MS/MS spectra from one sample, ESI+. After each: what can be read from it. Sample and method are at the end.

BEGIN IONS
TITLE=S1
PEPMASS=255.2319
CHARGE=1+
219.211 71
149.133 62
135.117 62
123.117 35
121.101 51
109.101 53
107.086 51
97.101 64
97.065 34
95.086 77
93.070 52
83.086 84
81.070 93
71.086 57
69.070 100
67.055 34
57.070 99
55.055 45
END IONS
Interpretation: The ion is C16H31O2+. Likely class: Fatty Acyls. (p = 1.00). tR 6.2 min.
Assigned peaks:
- 219.211 = C16H27+ (loss of 2 H2O)
- 135.117 = C10H15+
- 123.117 = C9H15+
- 121.101 = C9H13+
- 109.101 = C8H13+
- 107.086 = C8H11+
- 97.101 = C7H13+
- 97.065 = C6H9O+
- 95.086 = C7H11+
- 93.070 = C7H9+
- 83.086 = C6H11+
- 81.070 = C6H9+
- 71.086 = C5H11+
- 69.070 = C5H9+
- 67.055 = C5H7+
- 57.070 = C4H9+
- 55.055 = C4H7+

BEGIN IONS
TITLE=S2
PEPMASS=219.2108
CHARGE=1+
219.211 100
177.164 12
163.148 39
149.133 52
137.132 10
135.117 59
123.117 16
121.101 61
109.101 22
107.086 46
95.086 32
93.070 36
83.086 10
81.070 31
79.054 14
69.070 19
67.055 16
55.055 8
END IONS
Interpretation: The ion is C16H27+. (p = 1.00). tR 6.2 min.
Assigned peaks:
- 219.211 = C16H27+ precursor
- 177.164 = C13H21+ (loss of C3H6)
- 163.148 = C12H19+ (loss of C4H8)
- 149.133 = C11H17+ (loss of C5H10)
- 137.132 = C10H17+ (loss of C6H10)
- 135.117 = C10H15+ (loss of C6H12)
- 123.117 = C9H15+ (loss of C7H12)
- 121.101 = C9H13+ (loss of C7H14)
- 109.101 = C8H13+
- 107.086 = C8H11+
- 95.086 = C7H11+
- 93.070 = C7H9+
- 83.086 = C6H11+
- 81.070 = C6H9+
- 79.054 = C6H7+
- 69.070 = C5H9+
- 67.055 = C5H7+
- 55.055 = C4H7+

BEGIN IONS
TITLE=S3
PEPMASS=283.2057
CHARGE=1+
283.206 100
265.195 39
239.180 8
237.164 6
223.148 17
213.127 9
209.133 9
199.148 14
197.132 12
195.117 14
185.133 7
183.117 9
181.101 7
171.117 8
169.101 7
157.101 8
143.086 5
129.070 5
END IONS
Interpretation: The ion is C20H27O+. (p = 1.00). tR 6.3 min.
Assigned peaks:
- 283.206 = C20H27O+ precursor
- 265.195 = C20H25+ (loss of H2O)
- 239.180 = C18H23+ (loss of C2H4O)
- 237.164 = C18H21+ (loss of C2H6O)
- 223.148 = C17H19+ (loss of C3H8O)
- 213.127 = C15H17O+ (loss of C5H10)
- 209.133 = C16H17+ (loss of C4H10O)
- 199.148 = C15H19+ (loss of C5H8O)
- 197.132 = C15H17+ (loss of C5H10O)
- 195.117 = C15H15+ (loss of C5H12O)
- 185.133 = C14H17+ (loss of C6H10O)
- 183.117 = C14H15+
- 181.101 = C14H13+
- 171.117 = C13H15+
- 169.101 = C13H13+
- 157.101 = C12H13+
- 143.086 = C11H11+
- 129.070 = C10H9+

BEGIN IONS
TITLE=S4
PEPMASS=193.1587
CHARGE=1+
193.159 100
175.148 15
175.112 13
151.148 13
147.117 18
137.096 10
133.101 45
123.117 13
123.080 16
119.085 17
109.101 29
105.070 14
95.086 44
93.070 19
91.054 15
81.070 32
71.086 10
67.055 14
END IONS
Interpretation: The ion is C13H21O+. (p = 1.00). tR 6.3 min.
Assigned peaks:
- 193.159 = C13H21O+ precursor
- 175.148 = C13H19+ (loss of H2O)
- 151.148 = C11H19+ (loss of C2H2O)
- 147.117 = C11H15+ (loss of C2H6O)
- 137.096 = C9H13O+ (loss of C4H8)
- 133.101 = C10H13+ (loss of C3H8O)
- 123.117 = C9H15+ (loss of C4H6O)
- 123.080 = C8H11O+ (loss of C5H10)
- 119.085 = C9H11+ (loss of C4H10O)
- 109.101 = C8H13+ (loss of C5H8O)
- 105.070 = C8H9+ (loss of C5H12O)
- 95.086 = C7H11+ (loss of C6H10O)
- 93.070 = C7H9+
- 91.054 = C7H7+
- 81.070 = C6H9+
- 71.086 = C5H11+
- 67.055 = C5H7+

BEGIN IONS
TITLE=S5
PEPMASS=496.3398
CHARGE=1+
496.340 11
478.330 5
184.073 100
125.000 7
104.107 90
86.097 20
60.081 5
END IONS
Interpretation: Level 3: LPC 16:0 | C24H50NO7P | [M+H]+. tR 6.3 min.
Assigned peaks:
- 496.340 = C24H51NO7P+ precursor
- 478.330 = C24H49NO6P+ (loss of H2O)
- 184.073 = C5H15NO4P+
- 125.000 = C2H6O4P+
- 104.107 = C5H14NO+
- 86.097 = C5H12N+
- 60.081 = C3H10N+

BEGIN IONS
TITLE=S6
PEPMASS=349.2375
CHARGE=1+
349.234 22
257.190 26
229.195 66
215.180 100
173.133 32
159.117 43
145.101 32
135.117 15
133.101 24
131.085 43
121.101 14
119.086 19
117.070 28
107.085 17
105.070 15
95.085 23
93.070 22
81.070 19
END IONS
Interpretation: The ion is C21H33O4+. (p = 1.00). tR 6.3 min.
Assigned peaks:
- 349.234 = C21H33O4+ precursor
- 257.190 = C18H25O+ (loss of C3H8O3)
- 229.195 = C17H25+
- 215.180 = C16H23+
- 173.133 = C13H17+
- 159.117 = C12H15+
- 145.101 = C11H13+
- 135.117 = C10H15+
- 133.101 = C10H13+
- 131.085 = C10H11+
- 121.101 = C9H13+
- 119.086 = C9H11+
- 117.070 = C9H9+
- 107.085 = C8H11+
- 105.070 = C8H9+
- 95.085 = C7H11+
- 93.070 = C7H9+
- 81.070 = C6H9+

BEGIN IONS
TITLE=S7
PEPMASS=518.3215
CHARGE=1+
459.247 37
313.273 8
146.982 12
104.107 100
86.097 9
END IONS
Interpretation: Lipid LPC 16:0 (C24H50NO7P, [M+Na]+), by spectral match. (lysophosphatidylcholine). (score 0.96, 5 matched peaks). tR 6.3 min.
Assigned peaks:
- 459.247 = C21H41NaO7P+ (loss of C3H9N)
- 146.982 = C2H5NaO4P+
- 104.107 = C5H14NO+
- 86.097 = C5H12N+

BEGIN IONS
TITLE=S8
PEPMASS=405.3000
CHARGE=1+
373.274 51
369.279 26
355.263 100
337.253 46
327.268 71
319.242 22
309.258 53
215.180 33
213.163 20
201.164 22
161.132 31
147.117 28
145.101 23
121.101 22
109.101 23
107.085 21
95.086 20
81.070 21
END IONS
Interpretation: Neutral formula C25H40O4 ([M+H]+); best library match methyl (3alpha)-3-hydroxy-12-oxocholan-24-oate, SMILES C(CC(=O)OC)C(C)C1CCC2C3CCC4CC(O)CCC4(C)C3CC(=O)C12C. (Lipids and lipid-like molecules > Steroids and steroid derivatives). tR 6.3 min.
Assigned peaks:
- 373.274 = C24H37O3+ (loss of CH4O)
- 369.279 = C25H37O2+ (loss of 2 H2O)
- 355.263 = C24H35O2+ (loss of CH6O2)
- 337.253 = C24H33O+ (loss of CH8O3)
- 327.268 = C23H35O+ (loss of C2H6O3)
- 319.242 = C24H31+ (loss of CH10O4)
- 309.258 = C23H33+ (loss of C2H8O4)
- 215.180 = C16H23+
- 213.163 = C16H21+
- 201.164 = C15H21+
- 161.132 = C12H17+
- 147.117 = C11H15+
- 145.101 = C11H13+
- 121.101 = C9H13+
- 109.101 = C8H13+
- 107.085 = C8H11+
- 95.086 = C7H11+
- 81.070 = C6H9+

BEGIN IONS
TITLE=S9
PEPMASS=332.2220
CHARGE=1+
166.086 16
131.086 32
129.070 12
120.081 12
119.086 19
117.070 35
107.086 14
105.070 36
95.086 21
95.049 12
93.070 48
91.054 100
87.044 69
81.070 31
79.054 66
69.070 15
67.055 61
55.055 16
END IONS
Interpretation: The ion is C20H30NO3+. (p = 1.00). tR 6.3 min.
Assigned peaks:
- 166.086 = C9H12NO2+
- 131.086 = C10H11+
- 129.070 = C10H9+
- 120.081 = C8H10N+
- 119.086 = C9H11+
- 117.070 = C9H9+
- 107.086 = C8H11+
- 105.070 = C8H9+
- 95.086 = C7H11+
- 95.049 = C6H7O+
- 93.070 = C7H9+
- 91.054 = C7H7+
- 87.044 = C4H7O2+
- 81.070 = C6H9+
- 79.054 = C6H7+
- 69.070 = C5H9+
- 67.055 = C5H7+
- 55.055 = C4H7+

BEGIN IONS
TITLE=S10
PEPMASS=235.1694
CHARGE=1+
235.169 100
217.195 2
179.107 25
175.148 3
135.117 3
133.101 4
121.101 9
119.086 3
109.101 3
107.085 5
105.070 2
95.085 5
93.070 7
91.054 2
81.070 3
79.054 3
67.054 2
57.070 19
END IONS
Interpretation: The ion is C15H23O2+. (p = 1.00). tR 6.4 min.
Assigned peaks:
- 235.169 = C15H23O2+ precursor
- 179.107 = C11H15O2+ (loss of C4H8)
- 175.148 = C13H19+ (loss of C2H4O2)
- 135.117 = C10H15+
- 133.101 = C10H13+
- 121.101 = C9H13+
- 119.086 = C9H11+
- 109.101 = C8H13+
- 107.085 = C8H11+
- 105.070 = C8H9+
- 95.085 = C7H11+
- 93.070 = C7H9+
- 91.054 = C7H7+
- 81.070 = C6H9+
- 79.054 = C6H7+
- 67.054 = C5H7+
- 57.070 = C4H9+

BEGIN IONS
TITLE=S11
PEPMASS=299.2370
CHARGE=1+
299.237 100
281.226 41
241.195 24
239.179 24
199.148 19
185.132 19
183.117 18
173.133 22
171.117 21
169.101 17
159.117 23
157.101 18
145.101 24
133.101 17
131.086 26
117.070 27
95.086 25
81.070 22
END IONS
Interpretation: The ion is C21H31O+. (p = 1.00). tR 6.4 min.
Assigned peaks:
- 299.237 = C21H31O+ precursor
- 281.226 = C21H29+ (loss of H2O)
- 241.195 = C18H25+ (loss of C3H6O)
- 239.179 = C18H23+ (loss of C3H8O)
- 199.148 = C15H19+
- 185.132 = C14H17+
- 183.117 = C14H15+
- 173.133 = C13H17+
- 171.117 = C13H15+
- 169.101 = C13H13+
- 159.117 = C12H15+
- 157.101 = C12H13+
- 145.101 = C11H13+
- 133.101 = C10H13+
- 131.086 = C10H11+
- 117.070 = C9H9+
- 95.086 = C7H11+
- 81.070 = C6H9+

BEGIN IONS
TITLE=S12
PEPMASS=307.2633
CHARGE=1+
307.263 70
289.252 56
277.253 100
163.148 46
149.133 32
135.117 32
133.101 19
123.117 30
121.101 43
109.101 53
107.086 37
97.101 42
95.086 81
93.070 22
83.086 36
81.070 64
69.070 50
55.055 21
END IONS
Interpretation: The ion is C20H35O2+. (p = 1.00). tR 6.4 min.
Assigned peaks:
- 307.263 = C20H35O2+ precursor
- 289.252 = C20H33O+ (loss of H2O)
- 277.253 = C19H33O+ (loss of CH2O)
- 163.148 = C12H19+
- 149.133 = C11H17+
- 135.117 = C10H15+
- 133.101 = C10H13+
- 123.117 = C9H15+
- 121.101 = C9H13+
- 109.101 = C8H13+
- 107.086 = C8H11+
- 97.101 = C7H13+
- 95.086 = C7H11+
- 93.070 = C7H9+
- 83.086 = C6H11+
- 81.070 = C6H9+
- 69.070 = C5H9+
- 55.055 = C4H7+

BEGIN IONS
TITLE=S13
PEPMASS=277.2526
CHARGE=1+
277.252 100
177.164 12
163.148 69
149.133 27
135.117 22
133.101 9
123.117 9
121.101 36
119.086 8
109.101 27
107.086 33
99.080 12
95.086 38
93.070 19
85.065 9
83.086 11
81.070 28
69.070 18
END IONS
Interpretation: The ion is C19H33O+. (p = 1.00) Co-elutes with S12, which gives this ion as a fragment: possibly formed in the source. tR 6.4 min.
Assigned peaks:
- 277.252 = C19H33O+ precursor
- 177.164 = C13H21+
- 163.148 = C12H19+
- 149.133 = C11H17+
- 135.117 = C10H15+
- 133.101 = C10H13+
- 123.117 = C9H15+
- 121.101 = C9H13+
- 119.086 = C9H11+
- 109.101 = C8H13+
- 107.086 = C8H11+
- 99.080 = C6H11O+
- 95.086 = C7H11+
- 93.070 = C7H9+
- 85.065 = C5H9O+
- 83.086 = C6H11+
- 81.070 = C6H9+
- 69.070 = C5H9+

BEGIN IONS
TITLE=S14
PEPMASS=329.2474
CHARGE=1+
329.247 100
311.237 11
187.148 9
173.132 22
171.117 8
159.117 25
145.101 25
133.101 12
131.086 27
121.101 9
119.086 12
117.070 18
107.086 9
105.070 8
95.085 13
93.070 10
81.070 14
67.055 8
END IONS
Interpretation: The ion is C22H33O2+. (p = 1.00). tR 6.4 min.
Assigned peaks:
- 329.247 = C22H33O2+ precursor
- 311.237 = C22H31O+ (loss of H2O)
- 187.148 = C14H19+
- 173.132 = C13H17+
- 171.117 = C13H15+
- 159.117 = C12H15+
- 145.101 = C11H13+
- 133.101 = C10H13+
- 131.086 = C10H11+
- 121.101 = C9H13+
- 119.086 = C9H11+
- 117.070 = C9H9+
- 107.086 = C8H11+
- 105.070 = C8H9+
- 95.085 = C7H11+
- 93.070 = C7H9+
- 81.070 = C6H9+
- 67.055 = C5H7+

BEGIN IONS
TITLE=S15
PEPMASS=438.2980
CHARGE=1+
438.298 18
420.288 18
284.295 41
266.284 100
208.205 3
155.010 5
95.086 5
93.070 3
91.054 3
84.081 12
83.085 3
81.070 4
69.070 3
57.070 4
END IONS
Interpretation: Level 3: C21H44NO6P | [M+H]+ | LPE O-16:1 or isomer. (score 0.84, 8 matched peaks). tR 6.4 min.
Assigned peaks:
- 438.298 = C21H45NO6P+ precursor
- 420.288 = C21H43NO5P+ (loss of H2O)
- 284.295 = C18H38NO+
- 266.284 = C18H36N+
- 155.010 = C3H8O5P+
- 95.086 = C7H11+
- 84.081 = C5H10N+
- 83.085 = C6H11+
- 81.070 = C6H9+

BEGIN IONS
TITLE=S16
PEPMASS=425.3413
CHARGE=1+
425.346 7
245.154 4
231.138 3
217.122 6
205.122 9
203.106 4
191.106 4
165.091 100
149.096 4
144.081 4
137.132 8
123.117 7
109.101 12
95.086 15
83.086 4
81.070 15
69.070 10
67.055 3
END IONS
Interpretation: Ion C29H45O2+, likely [M+H]+ of C29H44O2; structure open. Likely class: Prenol lipids. (p = 0.94). tR 6.4 min.
Assigned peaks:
- 425.346 = C29H45O2+ precursor
- 245.154 = C16H21O2+
- 217.122 = C14H17O2+
- 205.122 = C13H17O2+
- 191.106 = C12H15O2+
- 165.091 = C10H13O2+
- 149.096 = C10H13O+
- 137.132 = C10H17+
- 123.117 = C9H15+
- 109.101 = C8H13+
- 95.086 = C7H11+
- 81.070 = C6H9+
- 69.070 = C5H9+
Chance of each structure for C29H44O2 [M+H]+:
- 51% alpha-Tocotrienol, CC(C)=CCCC(C)=CCCC(C)=CCCC1(C)CCc2c(C)c(O)c(C)c(C)c2O1
- 3% C=CC(=C(C)CCC=C(C)CCCC(C)C)C1(C)CCc2c(C)c(O)c(C)c(C)c2O1
- 46% something else

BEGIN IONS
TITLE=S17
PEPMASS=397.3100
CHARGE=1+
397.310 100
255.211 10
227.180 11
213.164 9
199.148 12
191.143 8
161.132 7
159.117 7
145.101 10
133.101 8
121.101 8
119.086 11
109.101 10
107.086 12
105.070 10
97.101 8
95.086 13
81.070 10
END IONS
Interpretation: The ion is C27H41O2+. (p = 1.00). tR 6.5 min.
Assigned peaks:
- 397.310 = C27H41O2+ precursor
- 255.211 = C19H27+
- 227.180 = C17H23+
- 213.164 = C16H21+
- 199.148 = C15H19+
- 191.143 = C13H19O+
- 161.132 = C12H17+
- 159.117 = C12H15+
- 145.101 = C11H13+
- 133.101 = C10H13+
- 121.101 = C9H13+
- 119.086 = C9H11+
- 109.101 = C8H13+
- 107.086 = C8H11+
- 105.070 = C8H9+
- 97.101 = C7H13+
- 95.086 = C7H11+
- 81.070 = C6H9+

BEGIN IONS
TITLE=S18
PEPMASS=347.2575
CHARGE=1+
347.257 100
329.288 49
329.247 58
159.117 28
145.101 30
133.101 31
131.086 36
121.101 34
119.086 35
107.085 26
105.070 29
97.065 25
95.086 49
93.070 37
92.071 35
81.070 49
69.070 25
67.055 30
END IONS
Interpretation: The ion is C22H35O3+. (p = 1.00). tR 6.5 min.
Assigned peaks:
- 347.257 = C22H35O3+ precursor
- 329.247 = C22H33O2+ (loss of H2O)
- 159.117 = C12H15+
- 145.101 = C11H13+
- 133.101 = C10H13+
- 131.086 = C10H11+
- 121.101 = C9H13+
- 119.086 = C9H11+
- 107.085 = C8H11+
- 105.070 = C8H9+
- 97.065 = C6H9O+
- 95.086 = C7H11+
- 93.070 = C7H9+
- 81.070 = C6H9+
- 69.070 = C5H9+
- 67.055 = C5H7+

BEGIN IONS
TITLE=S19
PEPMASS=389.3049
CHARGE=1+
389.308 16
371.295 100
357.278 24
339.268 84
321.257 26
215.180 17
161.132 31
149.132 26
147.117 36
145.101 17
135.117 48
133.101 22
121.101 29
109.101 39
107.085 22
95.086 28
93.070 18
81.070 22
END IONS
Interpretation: The ion is C25H41O3+. Likely class: Steroids and steroid derivatives. (p = 1.00). tR 6.5 min.
Assigned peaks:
- 389.308 = C25H41O3+ precursor
- 371.295 = C25H39O2+ (loss of H2O)
- 357.278 = C24H37O2+ (loss of CH4O)
- 339.268 = C24H35O+ (loss of CH6O2)
- 321.257 = C24H33+ (loss of CH8O3)
- 215.180 = C16H23+
- 161.132 = C12H17+
- 149.132 = C11H17+
- 147.117 = C11H15+
- 145.101 = C11H13+
- 135.117 = C10H15+
- 133.101 = C10H13+
- 121.101 = C9H13+
- 109.101 = C8H13+
- 107.085 = C8H11+
- 95.086 = C7H11+
- 93.070 = C7H9+
- 81.070 = C6H9+
Chance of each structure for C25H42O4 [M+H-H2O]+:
- 23% Methyl Deoxycholate, COC(=O)CCC(C)C1CCC2C3CCC4CC(O)CCC4(C)C3CC(O)C12C
- 3% COC1CCC2(C)C(CCC3C2CC(O)C2(C)C(C(C)CCC(=O)O)CCC32)C1
- 74% something else

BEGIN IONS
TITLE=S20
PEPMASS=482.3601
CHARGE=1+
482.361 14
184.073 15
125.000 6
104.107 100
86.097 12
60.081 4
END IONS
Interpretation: [M+H]+ of LPC O-16:0, C24H52NO6P; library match, given at the level the spectrum supports. Class: ether lysophosphatidylcholine. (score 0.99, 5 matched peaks). tR 6.5 min.
Assigned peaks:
- 482.361 = C24H53NO6P+ precursor
- 184.073 = C5H15NO4P+
- 125.000 = C2H6O4P+
- 104.107 = C5H14NO+
- 86.097 = C5H12N+
- 60.081 = C3H10N+

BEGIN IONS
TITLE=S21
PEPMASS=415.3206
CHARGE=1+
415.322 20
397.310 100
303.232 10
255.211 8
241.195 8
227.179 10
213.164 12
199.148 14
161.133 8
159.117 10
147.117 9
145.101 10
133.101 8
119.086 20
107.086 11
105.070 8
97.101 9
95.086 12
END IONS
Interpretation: The ion is C27H43O3+. Likely class: Steroids and steroid derivatives. (p = 1.00). tR 6.5 min.
Assigned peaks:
- 415.322 = C27H43O3+ precursor
- 397.310 = C27H41O2+ (loss of H2O)
- 303.232 = C20H31O2+
- 255.211 = C19H27+
- 241.195 = C18H25+
- 227.179 = C17H23+
- 213.164 = C16H21+
- 199.148 = C15H19+
- 161.133 = C12H17+
- 159.117 = C12H15+
- 147.117 = C11H15+
- 145.101 = C11H13+
- 133.101 = C10H13+
- 119.086 = C9H11+
- 107.086 = C8H11+
- 105.070 = C8H9+
- 97.101 = C7H13+
- 95.086 = C7H11+

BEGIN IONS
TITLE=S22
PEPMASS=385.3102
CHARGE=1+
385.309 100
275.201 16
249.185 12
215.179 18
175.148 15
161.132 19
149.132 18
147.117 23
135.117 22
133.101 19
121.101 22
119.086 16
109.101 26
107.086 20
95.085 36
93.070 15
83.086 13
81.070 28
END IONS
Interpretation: Formula only (level 4): ion C26H41O2+; adduct uncertain. tR 6.5 min.
Assigned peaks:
- 385.309 = C26H41O2+ precursor
- 275.201 = C18H27O2+
- 249.185 = C16H25O2+
- 215.179 = C16H23+
- 175.148 = C13H19+
- 161.132 = C12H17+
- 149.132 = C11H17+
- 147.117 = C11H15+
- 135.117 = C10H15+
- 133.101 = C10H13+
- 121.101 = C9H13+
- 119.086 = C9H11+
- 109.101 = C8H13+
- 107.086 = C8H11+
- 95.085 = C7H11+
- 93.070 = C7H9+
- 83.086 = C6H11+
- 81.070 = C6H9+

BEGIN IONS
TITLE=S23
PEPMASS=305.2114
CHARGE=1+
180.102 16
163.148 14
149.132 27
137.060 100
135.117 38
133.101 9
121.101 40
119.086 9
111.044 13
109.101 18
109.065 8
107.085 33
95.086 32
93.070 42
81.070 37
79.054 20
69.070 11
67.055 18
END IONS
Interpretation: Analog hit: FA 18:3;O | [M+H-H2O]+ | delta +27.9949 | +CO. Ion formula C19H29O3+. The scaffold is a hypothesis. tR 6.5 min.
Assigned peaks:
- 163.148 = C12H19+
- 149.132 = C11H17+
- 137.060 = C8H9O2+
- 135.117 = C10H15+
- 133.101 = C10H13+
- 121.101 = C9H13+
- 119.086 = C9H11+
- 111.044 = C6H7O2+
- 109.101 = C8H13+
- 109.065 = C7H9O+
- 107.085 = C8H11+
- 95.086 = C7H11+
- 93.070 = C7H9+
- 81.070 = C6H9+
- 79.054 = C6H7+
- 69.070 = C5H9+
- 67.055 = C5H7+

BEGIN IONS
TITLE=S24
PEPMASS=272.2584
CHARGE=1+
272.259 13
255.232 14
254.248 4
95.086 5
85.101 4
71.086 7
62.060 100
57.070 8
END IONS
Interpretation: Level 2: Myristoyl Ethanolamide | C16H33NO2 | [M+H]+ | C(CCCCCC)CCCCCCC(=O)NCCO Branching and double-bond position are not determined by this spectrum. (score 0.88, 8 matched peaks). tR 6.5 min.
Assigned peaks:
- 272.259 = C16H34NO2+ precursor
- 254.248 = C16H32NO+ (loss of H2O)
- 95.086 = C7H11+
- 85.101 = C6H13+
- 71.086 = C5H11+
- 62.060 = C2H8NO+
- 57.070 = C4H9+

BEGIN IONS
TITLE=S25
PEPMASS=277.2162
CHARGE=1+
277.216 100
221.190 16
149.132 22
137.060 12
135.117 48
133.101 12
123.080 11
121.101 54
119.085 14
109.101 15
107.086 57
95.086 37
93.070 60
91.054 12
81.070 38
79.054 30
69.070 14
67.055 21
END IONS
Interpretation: The ion is C18H29O2+. (p = 1.00). tR 6.5 min.
Assigned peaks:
- 277.216 = C18H29O2+ precursor
- 221.190 = C15H25O+ (loss of C3H4O)
- 149.132 = C11H17+
- 137.060 = C8H9O2+
- 135.117 = C10H15+
- 133.101 = C10H13+
- 123.080 = C8H11O+
- 121.101 = C9H13+
- 119.085 = C9H11+
- 109.101 = C8H13+
- 107.086 = C8H11+
- 95.086 = C7H11+
- 93.070 = C7H9+
- 91.054 = C7H7+
- 81.070 = C6H9+
- 79.054 = C6H7+
- 69.070 = C5H9+
- 67.055 = C5H7+

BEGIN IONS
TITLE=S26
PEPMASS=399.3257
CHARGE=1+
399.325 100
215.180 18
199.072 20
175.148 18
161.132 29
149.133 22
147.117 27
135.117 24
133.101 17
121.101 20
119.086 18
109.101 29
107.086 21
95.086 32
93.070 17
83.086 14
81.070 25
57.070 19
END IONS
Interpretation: The ion is C27H43O2+. Likely class: Steroids and steroid derivatives. May be an in-source fragment. (p = 1.00). tR 6.5 min.
Assigned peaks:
- 399.325 = C27H43O2+ precursor
- 215.180 = C16H23+
- 175.148 = C13H19+
- 161.132 = C12H17+
- 149.133 = C11H17+
- 147.117 = C11H15+
- 135.117 = C10H15+
- 133.101 = C10H13+
- 121.101 = C9H13+
- 119.086 = C9H11+
- 109.101 = C8H13+
- 107.086 = C8H11+
- 95.086 = C7H11+
- 93.070 = C7H9+
- 83.086 = C6H11+
- 81.070 = C6H9+
- 57.070 = C4H9+

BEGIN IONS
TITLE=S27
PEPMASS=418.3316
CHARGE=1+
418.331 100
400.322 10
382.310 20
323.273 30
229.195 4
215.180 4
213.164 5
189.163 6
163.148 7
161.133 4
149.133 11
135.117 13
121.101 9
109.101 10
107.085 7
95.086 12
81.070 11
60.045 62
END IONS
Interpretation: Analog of Lithocholyl Ethanolamine (CC(CCC(=O)NCCO)C1CCC2C3CCC4CC(O)CCC4(C)C3CCC12C); mass difference -2.0157, -H2. So [M+H]+ of C26H43NO3. Reads as two fewer hydrogens (one more ring or double bond). The link is tentative. tR 6.5 min.
Assigned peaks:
- 418.331 = C26H44NO3+ precursor
- 400.322 = C26H42NO2+ (loss of H2O)
- 323.273 = C24H35+ (loss of C2H9NO3)
- 229.195 = C17H25+
- 215.180 = C16H23+
- 213.164 = C16H21+
- 189.163 = C14H21+
- 163.148 = C12H19+
- 161.133 = C12H17+
- 149.133 = C11H17+
- 135.117 = C10H15+
- 121.101 = C9H13+
- 109.101 = C8H13+
- 107.085 = C8H11+
- 95.086 = C7H11+
- 81.070 = C6H9+
- 60.045 = C2H6NO+

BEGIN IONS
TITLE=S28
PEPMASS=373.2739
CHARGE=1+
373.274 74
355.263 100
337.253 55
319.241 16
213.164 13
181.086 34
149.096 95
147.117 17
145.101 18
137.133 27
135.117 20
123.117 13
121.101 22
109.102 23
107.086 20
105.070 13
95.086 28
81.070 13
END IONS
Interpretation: The ion is C24H37O3+. Likely class: Steroids and steroid derivatives. (p = 1.00). tR 6.5 min.
Assigned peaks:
- 373.274 = C24H37O3+ precursor
- 355.263 = C24H35O2+ (loss of H2O)
- 337.253 = C24H33O+ (loss of 2 H2O)
- 319.241 = C24H31+ (loss of 3 H2O)
- 213.164 = C16H21+
- 181.086 = C10H13O3+
- 149.096 = C10H13O+
- 147.117 = C11H15+
- 145.101 = C11H13+
- 137.133 = C10H17+
- 135.117 = C10H15+
- 123.117 = C9H15+
- 121.101 = C9H13+
- 109.102 = C8H13+
- 107.086 = C8H11+
- 105.070 = C8H9+
- 95.086 = C7H11+
- 81.070 = C6H9+

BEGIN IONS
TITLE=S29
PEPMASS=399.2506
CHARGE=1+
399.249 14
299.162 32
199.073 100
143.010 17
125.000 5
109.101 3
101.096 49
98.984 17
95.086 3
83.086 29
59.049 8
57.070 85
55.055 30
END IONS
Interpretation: [M+H]+ of C18H39O7P: Tri(butoxyethyl)phosphate, CCCCOCCOP(=O)(OCCOCCCC)OCCOCCCC. Likely class: Organic phosphoric acids and derivatives. (p = 0.97). tR 6.6 min.
Assigned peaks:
- 399.249 = C18H40O7P+ precursor
- 299.162 = C12H28O6P+ (*OP(=O)(OCCOCCCC)OCCOCCCC)
- 199.073 = C6H16O5P+
- 143.010 = C2H8O5P+
- 125.000 = C2H6O4P+
- 101.096 = C6H13O+ (*CCOCCCC)
- 98.984 = H4O4P+
- 83.086 = C6H11+
- 59.049 = C3H7O+
- 57.070 = C4H9+ (*CCCC)
- 55.055 = C4H7+
Chance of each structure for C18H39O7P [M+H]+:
- 97% Tri(butoxyethyl)phosphate, CCCCOCCOP(=O)(OCCOCCCC)OCCOCCCC
- 3% something else

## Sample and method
Source given for the study: environmental samples
Acquired on: Q Exactive
Preparation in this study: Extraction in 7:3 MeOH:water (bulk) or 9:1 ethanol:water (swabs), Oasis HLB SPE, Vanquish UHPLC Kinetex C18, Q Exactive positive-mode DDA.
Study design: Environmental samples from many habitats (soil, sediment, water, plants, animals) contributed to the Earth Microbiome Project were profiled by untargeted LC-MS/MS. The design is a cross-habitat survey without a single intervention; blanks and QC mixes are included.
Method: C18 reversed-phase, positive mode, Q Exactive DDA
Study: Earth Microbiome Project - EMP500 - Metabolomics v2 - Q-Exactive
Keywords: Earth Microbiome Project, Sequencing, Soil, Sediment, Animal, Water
